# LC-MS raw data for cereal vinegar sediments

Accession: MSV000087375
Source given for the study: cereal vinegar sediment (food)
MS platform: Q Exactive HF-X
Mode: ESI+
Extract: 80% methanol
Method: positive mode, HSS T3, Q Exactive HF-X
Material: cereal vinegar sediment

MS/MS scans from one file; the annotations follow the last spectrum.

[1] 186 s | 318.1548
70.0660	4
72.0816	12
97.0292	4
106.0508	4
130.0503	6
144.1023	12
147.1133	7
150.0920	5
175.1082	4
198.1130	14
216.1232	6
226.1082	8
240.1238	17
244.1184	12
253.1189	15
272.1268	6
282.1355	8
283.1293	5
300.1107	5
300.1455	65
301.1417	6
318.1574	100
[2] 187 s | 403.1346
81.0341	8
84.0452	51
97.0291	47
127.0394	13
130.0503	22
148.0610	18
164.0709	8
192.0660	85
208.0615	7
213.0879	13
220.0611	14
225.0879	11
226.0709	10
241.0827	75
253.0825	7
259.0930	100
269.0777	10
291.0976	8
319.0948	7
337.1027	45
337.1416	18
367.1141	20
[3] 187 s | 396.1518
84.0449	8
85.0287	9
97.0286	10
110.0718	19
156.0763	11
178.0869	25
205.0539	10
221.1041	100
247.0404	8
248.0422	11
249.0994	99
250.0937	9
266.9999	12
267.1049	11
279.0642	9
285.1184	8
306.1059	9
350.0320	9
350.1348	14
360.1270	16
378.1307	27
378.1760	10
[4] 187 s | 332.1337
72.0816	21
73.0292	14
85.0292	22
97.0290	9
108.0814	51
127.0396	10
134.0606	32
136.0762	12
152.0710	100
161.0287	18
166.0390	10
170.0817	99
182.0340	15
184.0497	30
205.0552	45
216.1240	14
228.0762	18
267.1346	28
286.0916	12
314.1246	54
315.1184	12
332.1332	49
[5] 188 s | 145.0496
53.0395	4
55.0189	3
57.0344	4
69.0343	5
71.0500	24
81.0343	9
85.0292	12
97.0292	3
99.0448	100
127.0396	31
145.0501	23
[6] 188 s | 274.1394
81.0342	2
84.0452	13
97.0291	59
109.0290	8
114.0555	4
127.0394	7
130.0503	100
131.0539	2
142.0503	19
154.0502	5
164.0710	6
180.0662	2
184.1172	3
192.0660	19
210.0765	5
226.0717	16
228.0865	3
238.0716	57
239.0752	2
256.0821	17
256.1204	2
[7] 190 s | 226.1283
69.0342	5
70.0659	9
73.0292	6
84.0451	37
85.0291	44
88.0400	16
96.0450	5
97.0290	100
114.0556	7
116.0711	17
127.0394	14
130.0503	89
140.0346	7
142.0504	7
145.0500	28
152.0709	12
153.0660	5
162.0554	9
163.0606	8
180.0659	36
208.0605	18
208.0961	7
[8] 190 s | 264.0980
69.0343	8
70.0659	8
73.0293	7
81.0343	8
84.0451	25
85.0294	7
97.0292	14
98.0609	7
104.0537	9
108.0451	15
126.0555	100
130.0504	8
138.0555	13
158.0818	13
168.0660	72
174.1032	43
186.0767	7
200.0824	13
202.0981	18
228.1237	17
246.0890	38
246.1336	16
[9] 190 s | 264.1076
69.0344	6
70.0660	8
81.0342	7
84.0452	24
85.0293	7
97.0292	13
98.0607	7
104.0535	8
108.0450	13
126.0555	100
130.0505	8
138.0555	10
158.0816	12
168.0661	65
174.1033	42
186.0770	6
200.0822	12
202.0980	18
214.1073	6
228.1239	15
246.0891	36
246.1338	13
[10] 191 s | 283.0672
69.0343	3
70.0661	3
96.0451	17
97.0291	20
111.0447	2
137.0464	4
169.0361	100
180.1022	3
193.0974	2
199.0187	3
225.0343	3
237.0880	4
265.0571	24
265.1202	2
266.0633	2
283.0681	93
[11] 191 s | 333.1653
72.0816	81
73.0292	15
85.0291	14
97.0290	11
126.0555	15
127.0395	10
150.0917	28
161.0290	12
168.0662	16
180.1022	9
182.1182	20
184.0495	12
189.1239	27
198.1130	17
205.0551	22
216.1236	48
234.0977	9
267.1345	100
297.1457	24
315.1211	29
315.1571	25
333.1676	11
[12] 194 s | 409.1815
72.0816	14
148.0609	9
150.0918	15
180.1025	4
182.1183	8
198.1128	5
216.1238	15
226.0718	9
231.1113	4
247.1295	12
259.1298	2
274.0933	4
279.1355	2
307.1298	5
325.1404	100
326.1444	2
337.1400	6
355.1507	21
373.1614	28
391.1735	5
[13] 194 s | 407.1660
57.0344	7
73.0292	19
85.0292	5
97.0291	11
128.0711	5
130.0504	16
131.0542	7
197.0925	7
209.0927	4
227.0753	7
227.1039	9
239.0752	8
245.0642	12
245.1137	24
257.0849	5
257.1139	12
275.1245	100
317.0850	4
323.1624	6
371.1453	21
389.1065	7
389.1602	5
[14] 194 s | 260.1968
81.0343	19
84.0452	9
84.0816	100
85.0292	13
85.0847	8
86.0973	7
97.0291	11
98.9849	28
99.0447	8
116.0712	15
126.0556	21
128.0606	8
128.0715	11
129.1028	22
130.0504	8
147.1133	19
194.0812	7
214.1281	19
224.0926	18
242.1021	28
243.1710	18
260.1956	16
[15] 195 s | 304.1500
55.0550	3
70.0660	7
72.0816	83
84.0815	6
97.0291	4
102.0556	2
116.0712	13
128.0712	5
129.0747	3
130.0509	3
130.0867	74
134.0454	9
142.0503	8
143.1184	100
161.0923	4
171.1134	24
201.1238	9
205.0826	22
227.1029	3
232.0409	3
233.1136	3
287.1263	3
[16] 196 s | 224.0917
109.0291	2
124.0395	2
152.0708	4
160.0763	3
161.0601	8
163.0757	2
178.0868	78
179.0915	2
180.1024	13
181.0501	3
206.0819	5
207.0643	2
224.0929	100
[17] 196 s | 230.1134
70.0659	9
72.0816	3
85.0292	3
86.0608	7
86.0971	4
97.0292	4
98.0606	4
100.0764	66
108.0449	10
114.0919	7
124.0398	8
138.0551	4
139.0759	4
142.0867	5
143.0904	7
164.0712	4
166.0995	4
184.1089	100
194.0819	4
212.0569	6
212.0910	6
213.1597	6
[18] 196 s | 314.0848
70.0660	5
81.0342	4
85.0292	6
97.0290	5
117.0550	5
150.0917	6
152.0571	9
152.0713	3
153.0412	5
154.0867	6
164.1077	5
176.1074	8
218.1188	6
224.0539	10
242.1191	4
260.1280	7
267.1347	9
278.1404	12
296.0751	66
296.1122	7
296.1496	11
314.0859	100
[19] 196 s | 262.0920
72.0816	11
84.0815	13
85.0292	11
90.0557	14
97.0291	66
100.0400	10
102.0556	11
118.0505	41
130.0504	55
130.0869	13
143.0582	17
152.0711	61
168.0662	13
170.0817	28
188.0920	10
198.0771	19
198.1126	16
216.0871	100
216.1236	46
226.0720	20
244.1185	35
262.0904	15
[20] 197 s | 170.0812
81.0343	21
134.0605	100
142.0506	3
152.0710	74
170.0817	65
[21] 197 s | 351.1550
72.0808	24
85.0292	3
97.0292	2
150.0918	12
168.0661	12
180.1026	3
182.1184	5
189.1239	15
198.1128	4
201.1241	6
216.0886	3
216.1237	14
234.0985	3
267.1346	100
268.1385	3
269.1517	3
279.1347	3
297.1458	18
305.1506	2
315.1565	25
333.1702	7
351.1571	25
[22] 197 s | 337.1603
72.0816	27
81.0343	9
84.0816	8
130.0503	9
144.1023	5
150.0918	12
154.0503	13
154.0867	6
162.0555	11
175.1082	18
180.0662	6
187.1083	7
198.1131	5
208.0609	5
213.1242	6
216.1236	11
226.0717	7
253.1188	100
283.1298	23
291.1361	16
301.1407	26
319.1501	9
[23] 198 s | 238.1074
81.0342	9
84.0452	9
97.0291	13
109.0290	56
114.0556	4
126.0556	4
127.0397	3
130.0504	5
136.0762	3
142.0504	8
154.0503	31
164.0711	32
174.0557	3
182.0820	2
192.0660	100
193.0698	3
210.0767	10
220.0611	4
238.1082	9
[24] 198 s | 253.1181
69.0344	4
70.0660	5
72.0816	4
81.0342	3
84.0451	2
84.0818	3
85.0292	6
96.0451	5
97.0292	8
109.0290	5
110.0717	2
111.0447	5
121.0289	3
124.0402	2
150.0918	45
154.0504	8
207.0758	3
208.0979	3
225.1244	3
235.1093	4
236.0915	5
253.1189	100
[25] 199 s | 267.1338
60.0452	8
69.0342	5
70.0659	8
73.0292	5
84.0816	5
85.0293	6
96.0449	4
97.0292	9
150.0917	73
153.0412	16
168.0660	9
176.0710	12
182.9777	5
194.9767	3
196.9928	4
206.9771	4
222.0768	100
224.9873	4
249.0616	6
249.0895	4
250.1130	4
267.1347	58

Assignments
1 (318.1548): The ion is C14H24NO7+.
Fragment ions: 318.1574 precursor; 300.1455 C14H22NO6+ (loss of H2O); 282.1355 C14H20NO5+ (loss of 2 H2O); 244.1184 C11H18NO5+ (loss of C3H6O2); 240.1238 C12H18NO4+ (loss of C2H6O3); 226.1082 C11H16NO4+ (loss of C3H8O3); 216.1232 C10H18NO4+ (loss of C4H6O3); 198.1130 C10H16NO3+ (loss of C4H8O4); 150.0920 C9H12NO+ (loss of C5H12O6); 144.1023 C7H14NO2+ (loss of C7H10O5); 130.0503 C5H8NO3+ (loss of C9H16O4); 106.0508 C3H8NO3+; 97.0292 C5H5O2+; 72.0816 C4H10N+; 70.0660 C4H8N+
2 (403.1346): Formula C16H22N2O10 ([M+H]+), rings plus double bonds: 7. No structure assigned.
Fragment ions: 367.1141 C16H19N2O8+ (loss of 2 H2O); 337.1027 C12H19NO10+•; 319.0948 C15H15N2O6+ (loss of CH8O4); 269.0777 C11H13N2O6+ (loss of C5H10O4); 259.0930 C10H15N2O6+ (loss of C6H8O4); 253.0825 C11H13N2O5+ (loss of C5H10O5); 241.0827 C10H13N2O5+ (loss of C6H10O5); 225.0879 C10H13N2O4+ (loss of C6H10O6); 220.0611 C11H10NO4+ (loss of C5H13NO6); 213.0879 C9H13N2O4+ (loss of C7H10O6); 208.0615 C10H10NO4+ (loss of C6H13NO6); 192.0660 C10H10NO3+; 164.0709 C9H10NO2+; 148.0610 C5H10NO4+; 130.0503 C5H8NO3+; 127.0394 C6H7O3+; 97.0291 C5H5O2+; 84.0452 C4H6NO+; 81.0341 C5H5O+
3 (396.1518): Ion C16H22N5O7+, likely [M+H]+ of C16H21N5O7; structure open.
Fragment ions: 306.1059 C9H16N5O7+ (loss of C7H6); 249.0994 C11H13N4O3+ (loss of C5H9NO4); 248.0422 C9H6N5O4+ (loss of C7H16O3); 221.1041 C10H13N4O2+ (loss of C6H9NO5); 178.0869 C10H12NO2+; 110.0718 C5H8N3+; 97.0286 C5H5O2+; 85.0287 C4H5O2+; 84.0449 C4H6NO+
4 (332.1337): The ion is C14H22NO8+.
Fragment ions: 332.1332 precursor; 314.1246 C14H20NO7+ (loss of H2O); 216.1240 C10H18NO4+ (loss of C4H4O4); 170.0817 C8H12NO3+ (loss of C6H10O5); 152.0710 C8H10NO2+ (loss of C6H12O6); 136.0762 C8H10NO+ (loss of C6H12O7); 134.0606 C8H8NO+ (loss of C6H14O7); 127.0396 C6H7O3+; 108.0814 C7H10N+; 97.0290 C5H5O2+; 85.0292 C4H5O2+; 73.0292 C3H5O2+; 72.0816 C4H10N+
5 (145.0496): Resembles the [M+H-H2O]+ spectrum of Monomethyl glutaric acid (COC(=O)CCCC(=O)O, m/z 129.0546); the precursor differs by +O. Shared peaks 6, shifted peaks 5. That gives C6H9O4+. Likely change: an extra oxygen (hydroxylated or oxidized form). The link is tentative. Co-elutes with 7, which gives this ion as a fragment: possibly formed in the source.
Fragment ions: 145.0501 precursor; 127.0396 C6H7O3+ (loss of H2O); 99.0448 C5H7O2+ (loss of CH2O2); 97.0292 C5H5O2+ (loss of CH4O2); 85.0292 C4H5O2+ (loss of C2H4O2); 81.0343 C5H5O+ (loss of CH2O2 + H2O); 71.0500 C4H7O+ (loss of C2H2O3); 69.0343 C4H5O+ (loss of C2H4O3); 57.0344 C3H5O+ (loss of C3H4O3); 55.0189 C3H3O+ (loss of C3H6O3); 53.0395 C4H5+ (loss of C2H4O4)
6 (274.1394): The ion is C11H20N3O5+. May be an in-source fragment.
Fragment ions: 210.0765 C10H12NO4+ (loss of CH8N2O); 192.0660 C10H10NO3+ (loss of CH10N2O2); 164.0710 C9H10NO2+ (loss of C2H10N2O3); 154.0502 C7H8NO3+ (loss of C4H12N2O2); 142.0503 C6H8NO3+ (loss of C5H12N2O2); 130.0503 C5H8NO3+ (loss of C6H12N2O2); 127.0394 C6H7O3+ (loss of C5H13N3O2); 114.0555 C5H8NO2+ (loss of C6H12N2O3); 109.0290 C6H5O2+ (loss of C5H15N3O3); 97.0291 C5H5O2+ (loss of C6H15N3O3); 84.0452 C4H6NO+ (loss of C7H14N2O4)
7 (226.1283): The ion is C8H20NO6+.
Fragment ions: 163.0606 C6H11O5+ (loss of C2H9NO); 145.0500 C6H9O4+ (loss of C2H11NO2); 127.0394 C6H7O3+ (loss of C2H13NO3); 97.0290 C5H5O2+ (loss of C3H15NO4); 85.0291 C4H5O2+ (loss of C4H15NO4); 73.0292 C3H5O2+ (loss of C5H15NO4); 69.0342 C4H5O+ (loss of C4H15NO5)
8 (264.0980): Ion formula probably C12H14N3O4+.
Fragment ions: 246.0890 C12H12N3O3+ (loss of H2O); 202.0981 C11H12N3O+ (loss of CH2O3); 200.0824 C11H10N3O+ (loss of CH2O2 + H2O); 186.0767 C8H12NO4+ (loss of C4H2N2); 174.1032 C10H12N3+ (loss of C2H2O4); 168.0660 C8H10NO3+ (loss of C4H4N2O); 138.0555 C7H8NO2+ (loss of C5H6N2O2); 130.0504 C5H8NO3+ (loss of C7H6N2O); 126.0555 C6H8NO2+ (loss of C6H6N2O2); 108.0451 C6H6NO+ (loss of C6H8N2O3); 98.0609 C5H8NO+ (loss of C7H6N2O3); 97.0292 C5H5O2+ (loss of C7H9N3O2); 85.0294 C4H5O2+ (loss of C8H9N3O2); 84.0451 C4H6NO+ (loss of C8H8N2O3); 81.0343 C5H5O+ (loss of C7H9N3O3); 73.0293 C3H5O2+ (loss of C9H9N3O2); 70.0659 C4H8N+ (loss of C8H6N2O4); 69.0343 C4H5O+ (loss of C8H9N3O3)
9 (264.1076): Ion C10H18NO7+, likely [M+H]+ of C10H17NO7; structure open.
Fragment ions: 186.0770 C8H12NO4+ (loss of C2H6O3); 168.0661 C8H10NO3+ (loss of C2H8O4); 158.0816 C7H12NO3+ (loss of C3H6O4); 138.0555 C7H8NO2+ (loss of C3H10O5); 130.0505 C5H8NO3+ (loss of C5H10O4); 126.0555 C6H8NO2+ (loss of C4H10O5); 108.0450 C6H6NO+ (loss of C4H12O6); 98.0607 C5H8NO+ (loss of C5H10O6); 97.0292 C5H5O2+ (loss of C5H13NO5); 85.0293 C4H5O2+ (loss of C6H13NO5); 84.0452 C4H6NO+ (loss of C6H12O6); 81.0342 C5H5O+ (loss of C5H13NO6); 70.0660 C4H8N+ (loss of C6H10O7); 69.0344 C4H5O+ (loss of C6H13NO6)
10 (283.0672): Ion C10H11N4O6+, likely [M+H]+ of C10H10N4O6; structure open.
Fragment ions: 283.0681 precursor; 265.0571 C10H9N4O5+ (loss of H2O); 169.0361 C5H5N4O3+ (loss of C5H6O3); 97.0291 C5H5O2+ (loss of C5H6N4O4); 96.0451 C5H6NO+ (loss of C5H5N3O5)
11 (333.1653): Ion formula probably C14H25N2O7+.
Fragment ions: 333.1676 precursor; 315.1571 C14H23N2O6+ (loss of H2O); 297.1457 C14H21N2O5+ (loss of 2 H2O); 267.1345 C13H19N2O4+ (loss of CH6O3); 234.0977 C9H16NO6+ (loss of C5H9NO); 216.1236 C10H18NO4+ (loss of C4H7NO3); 198.1130 C10H16NO3+ (loss of C4H9NO4); 189.1239 C8H17N2O3+ (loss of C6H8O4); 184.0495 C7H8N2O4+•; 182.1182 C10H16NO2+ (loss of C4H9NO5); 180.1022 C10H14NO2+ (loss of C4H11NO5); 168.0662 C8H10NO3+ (loss of C6H15NO4); 150.0917 C9H12NO+ (loss of C5H13NO6); 127.0395 C6H7O3+; 126.0555 C6H8NO2+; 97.0290 C5H5O2+; 85.0291 C4H5O2+; 73.0292 C3H5O2+; 72.0816 C4H10N+
12 (409.1815): Ion C16H29N2O10+, likely [M+H]+ of C16H28N2O10; structure open. Class: Carboxylic acids and derivatives.
Ranked candidates for C16H28N2O10 [M+H]+: N-(1-deoxyfructos-1-yl)-valyl-glutamate, CC(C)C(NCC1(O)OCC(O)C(O)C1O)C(=O)NC(CCC(=O)O)C(=O)O 0.11; N-(1-deoxyfructos-1-yl)-isoleucyl-aspartate, CCC(C)C(NCC1(O)OCC(O)C(O)C1O)C(=O)NC(CC(=O)O)C(=O)O 0.03; CC(C)C(NCC(=O)C(O)C(O)C(O)CO)C(=O)NC(CCC(=O)O)C(=O)O (in silico) 0.03; none of these 0.83
Fragment ions: 391.1735 C16H27N2O9+ (loss of H2O); 373.1614 C16H25N2O8+ (loss of 2 H2O); 355.1507 C16H23N2O7+ (loss of 3 H2O); 337.1400 C16H21N2O6+ (loss of H8O4); 325.1404 C15H21N2O6+ (loss of CH8O4); 307.1298 C15H19N2O5+ (loss of CH10O5); 247.1295 C10H19N2O5+ (loss of C6H10O5); 216.1238 C10H18NO4+ (loss of C6H11NO6); 198.1128 C10H16NO3+; 182.1183 C10H16NO2+; 180.1025 C10H14NO2+; 150.0918 C9H12NO+; 148.0609 C5H10NO4+; 72.0816 C4H10N+
13 (407.1660): Ion C16H27N2O10+, likely [M+H]+ of C16H26N2O10; structure open.
Fragment ions: 371.1453 C16H23N2O8+ (loss of 2 H2O); 275.1245 C11H19N2O6+ (loss of C5H8O4); 257.1139 C11H17N2O5+ (loss of C5H10O5); 245.1137 C10H17N2O5+ (loss of C6H10O5); 227.1039 C10H15N2O4+ (loss of C6H12O6); 209.0927 C10H13N2O3+ (loss of C6H14O7); 197.0925 C9H13N2O3+; 130.0504 C5H8NO3+; 128.0711 C6H10NO2+; 97.0291 C5H5O2+; 85.0292 C4H5O2+; 73.0292 C3H5O2+; 57.0344 C3H5O+
14 (260.1968): Ion C12H26N3O3+, likely [M+H]+ of C12H25N3O3; structure open. Class: Carboxylic acids and derivatives.
Fragment ions: 260.1956 precursor; 243.1710 C12H23N2O3+ (loss of NH3); 147.1133 C6H15N2O2+ (loss of C6H11NO); 130.0504 C5H8NO3+ (loss of C7H18N2); 129.1028 C6H13N2O+ (loss of C6H13NO2); 128.0715 C6H10NO2+ (loss of C6H16N2O); 126.0556 C6H8NO2+ (loss of C6H18N2O); 116.0712 C5H10NO2+ (loss of C7H16N2O); 99.0447 C5H7O2+ (loss of C7H19N3O); 97.0291 C5H5O2+ (loss of C7H21N3O); 86.0973 C5H12N+ (loss of C7H14N2O3); 85.0292 C4H5O2+ (loss of C8H21N3O); 84.0816 C5H10N+ (loss of C7H16N2O3); 84.0452 C4H6NO+ (loss of C8H20N2O2); 81.0343 C5H5O+ (loss of C7H21N3O2)
15 (304.1500): Ion C12H22N3O6+, likely [M+H]+ of C12H21N3O6; structure open.
Fragment ions: 205.0826 C7H13N2O5+ (loss of C5H9NO); 201.1238 C9H17N2O3+ (loss of C3H5NO3); 171.1134 C8H15N2O2+ (loss of C4H7NO4); 161.0923 C6H13N2O3+ (loss of C6H9NO3); 143.1184 C7H15N2O+ (loss of C5H7NO5); 142.0503 C6H8NO3+ (loss of C6H14N2O3); 134.0454 C4H8NO4+ (loss of C8H14N2O2); 130.0867 C6H12NO2+ (loss of C6H10N2O4); 128.0712 C6H10NO2+ (loss of C6H12N2O4); 116.0712 C5H10NO2+ (loss of C7H12N2O4); 84.0815 C5H10N+; 72.0816 C4H10N+; 70.0660 C4H8N+
16 (224.0917): The ion is C11H14NO4+.
Fragment ions: 224.0929 precursor; 206.0819 C11H12NO3+ (loss of H2O); 180.1024 C10H14NO2+ (loss of CO2); 178.0868 C10H12NO2+ (loss of CH2O2); 161.0601 C10H9O2+ (loss of CH5NO2); 160.0763 C10H10NO+ (loss of CH2O2 + H2O); 152.0708 C8H10NO2+ (loss of C3H4O2)
17 (230.1134): The ion is C9H16N3O4+.
Fragment ions: 184.1089 C8H14N3O2+ (loss of CH2O2); 142.0867 C7H12NO2+ (loss of C2H4N2O2); 124.0398 C6H6NO2+ (loss of C3H10N2O2); 114.0919 C6H12NO+ (loss of C3H4N2O3); 108.0449 C6H6NO+ (loss of C3H10N2O3); 100.0764 C5H10NO+ (loss of C4H6N2O3); 98.0606 C5H8NO+ (loss of C4H8N2O3); 97.0292 C5H5O2+ (loss of C4H11N3O2); 86.0608 C4H8NO+ (loss of C5H8N2O3); 70.0659 C4H8N+ (loss of C5H8N2O4)
18 (314.0848): The ion is C11H17NNaO8+. Another ion of the same compound would help confirm this.
Fragment ions: 314.0859 precursor; 296.0751 C11H15NNaO7+ (loss of H2O); 224.0539 C8H11NNaO5+ (loss of C3H6O3); 154.0867 C8H12NO2+ (loss of C3H5NaO6); 152.0713 C8H10NO2+ (loss of C3H7NaO6); 150.0917 C9H12NO+ (loss of C2H5NaO7); 117.0550 C5H9O3+ (loss of C6H8NNaO5); 97.0290 C5H5O2+; 85.0292 C4H5O2+; 81.0342 C5H5O+; 70.0660 C4H8N+
19 (262.0920): The ion is C10H16NO7+.
Fragment ions: 262.0904 precursor; 226.0720 C10H12NO5+ (loss of 2 H2O); 216.0871 C9H14NO5+ (loss of CH2O2); 198.0771 C9H12NO4+ (loss of CH2O2 + H2O); 188.0920 C8H14NO4+ (loss of C2H2O3); 170.0817 C8H12NO3+ (loss of C2H4O4); 168.0662 C8H10NO3+ (loss of C2H6O4); 152.0711 C8H10NO2+ (loss of C2H6O5); 130.0869 C6H12NO2+ (loss of C4H4O5); 130.0504 C5H8NO3+ (loss of C5H8O4); 118.0505 C4H8NO3+ (loss of C6H8O4); 102.0556 C4H8NO2+ (loss of C6H8O5); 100.0400 C4H6NO2+ (loss of C6H10O5); 97.0291 C5H5O2+ (loss of C5H11NO5); 90.0557 C3H8NO2+ (loss of C7H8O5); 85.0292 C4H5O2+ (loss of C6H11NO5); 84.0815 C5H10N+ (loss of C5H6O7); 72.0816 C4H10N+ (loss of C6H6O7)
20 (170.0812): The ion is C8H12NO3+. Class: Pyridines and derivatives.
Fragment ions: 170.0817 precursor; 152.0710 C8H10NO2+ (loss of H2O); 134.0605 C8H8NO+ (loss of 2 H2O); 81.0343 C5H5O+ (loss of C3H7NO2)
21 (351.1550): Level 4: C17H22N2O6 | [M+H]+.
Fragment ions: 351.1571 precursor; 297.1458 C14H21N2O5+ (loss of C3H2O); 267.1346 C13H19N2O4+ (loss of C4H4O2); 216.1237 C10H18NO4+ (loss of C7H5NO2); 201.1241 C9H17N2O3+ (loss of C8H6O3); 198.1128 C10H16NO3+ (loss of C7H7NO3); 189.1239 C8H17N2O3+ (loss of C9H6O3); 182.1184 C10H16NO2+ (loss of C7H7NO4); 168.0661 C8H10NO3+ (loss of C9H13NO3); 150.0918 C9H12NO+; 72.0808 C4H10N+
22 (337.1603): Ion C13H25N2O8+, likely [M+H]+ of C13H24N2O8; structure open. Class: Carboxylic acids and derivatives.
Fragment ions: 301.1407 C13H21N2O6+ (loss of 2 H2O); 283.1298 C13H19N2O5+ (loss of 3 H2O); 253.1188 C12H17N2O4+ (loss of CH8O4); 226.0717 C10H12NO5+ (loss of C3H13NO3); 216.1236 C10H18NO4+ (loss of C3H7NO4); 213.1242 C10H17N2O3+ (loss of C3H8O5); 208.0609 C10H10NO4+ (loss of C3H15NO4); 198.1131 C10H16NO3+ (loss of C3H9NO5); 187.1083 C8H15N2O3+ (loss of C5H10O5); 180.0662 C9H10NO3+ (loss of C4H15NO5); 175.1082 C7H15N2O3+ (loss of C6H10O5); 162.0555 C9H8NO2+ (loss of C4H17NO6); 154.0867 C8H12NO2+ (loss of C5H13NO6); 154.0503 C7H8NO3+ (loss of C6H17NO5); 150.0918 C9H12NO+ (loss of C4H13NO7); 144.1023 C7H14NO2+ (loss of C6H11NO6); 130.0503 C5H8NO3+; 84.0816 C5H10N+; 81.0343 C5H5O+; 72.0816 C4H10N+
23 (238.1074): Ion C12H16NO4+, likely [M+H]+ of C12H15NO4; structure open.
Fragment ions: 238.1082 precursor; 210.0767 C10H12NO4+ (loss of C2H4); 192.0660 C10H10NO3+ (loss of C2H6O); 164.0711 C9H10NO2+ (loss of C3H6O2); 154.0503 C7H8NO3+ (loss of C5H8O); 142.0504 C6H8NO3+ (loss of C6H8O); 130.0504 C5H8NO3+ (loss of C7H8O); 126.0556 C6H8NO2+ (loss of C6H8O2); 114.0556 C5H8NO2+ (loss of C7H8O2); 109.0290 C6H5O2+ (loss of C6H11NO2); 97.0291 C5H5O2+ (loss of C7H11NO2); 84.0452 C4H6NO+ (loss of C8H10O3); 81.0342 C5H5O+ (loss of C7H11NO3)
24 (253.1181): The ion is C12H17N2O4+.
Fragment ions: 253.1189 precursor; 235.1093 C12H15N2O3+ (loss of H2O); 225.1244 C11H17N2O3+ (loss of CO); 208.0979 C11H14NO3+ (loss of CH3NO); 154.0504 C7H8NO3+ (loss of C5H9NO); 150.0918 C9H12NO+ (loss of C3H5NO3); 124.0402 C6H6NO2+ (loss of C6H11NO2); 121.0289 C7H5O2+ (loss of C5H12N2O2); 111.0447 C6H7O2+ (loss of C6H10N2O2); 109.0290 C6H5O2+ (loss of C6H12N2O2); 97.0292 C5H5O2+ (loss of C7H12N2O2); 96.0451 C5H6NO+ (loss of C7H11NO3); 85.0292 C4H5O2+ (loss of C8H12N2O2); 84.0818 C5H10N+ (loss of C7H7NO4); 84.0451 C4H6NO+ (loss of C8H11NO3); 81.0342 C5H5O+ (loss of C7H12N2O3); 72.0816 C4H10N+ (loss of C8H7NO4); 70.0660 C4H8N+ (loss of C8H9NO4); 69.0344 C4H5O+ (loss of C8H12N2O3)
25 (267.1338): The ion is C13H19N2O4+.
Fragment ions: 267.1347 precursor; 222.0768 C11H12NO4+ (loss of C2H7N); 176.0710 C10H10NO2+ (loss of C3H9NO2); 168.0660 C8H10NO3+ (loss of C5H9NO); 150.0917 C9H12NO+ (loss of C4H7NO3); 97.0292 C5H5O2+ (loss of C8H14N2O2); 85.0293 C4H5O2+ (loss of C9H14N2O2); 84.0816 C5H10N+ (loss of C8H9NO4); 73.0292 C3H5O2+ (loss of C10H14N2O2); 70.0659 C4H8N+ (loss of C9H11NO4); 69.0342 C4H5O+ (loss of C9H14N2O3); 60.0452 C2H6NO+
